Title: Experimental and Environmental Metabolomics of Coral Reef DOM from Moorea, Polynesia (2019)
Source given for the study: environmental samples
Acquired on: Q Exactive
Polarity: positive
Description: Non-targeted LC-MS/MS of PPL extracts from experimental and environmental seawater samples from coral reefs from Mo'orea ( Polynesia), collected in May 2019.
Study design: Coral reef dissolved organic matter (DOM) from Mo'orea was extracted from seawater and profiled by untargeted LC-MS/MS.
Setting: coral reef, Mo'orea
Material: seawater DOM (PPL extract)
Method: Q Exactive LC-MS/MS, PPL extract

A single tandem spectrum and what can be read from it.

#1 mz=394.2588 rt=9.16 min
OTHER PEAKS (below 15%): m/z 81.0701 [C6H9+]
MAIN PEAKS (above 15% of base peak): m/z 93.0699 [C7H9+], 109.1012 [C8H13+], 133.1012 [C10H13+], 226.1805 [C13H24NO2+], 323.2008 [C22H27O2+ (loss of H9NO3)], 331.2266 [C21H31O3+ (loss of CH5NO2)], 341.2111 [C22H29O3+ (loss of 2 H2O + NH3)], 359.2222 [C22H31O4+ (loss of H2O + NH3)], 377.2331 [C22H33O5+ (loss of NH3)]
What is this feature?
Likely formula C22H32O5 ([M+NH4]+, ion C22H36NO5+).
Ranked candidates for C22H32O5 [M+NH4]+: CC12CCC3C(CCC4(O)C(O)C(=O)CCC34C)C1CCC21CCC(=O)O1 (7%) | CC1CC2C(C(O)CC3(C)C2CCC3(O)C(=O)CO)C2(C)CCC(=O)C=C12 (3%) | something else (90%)
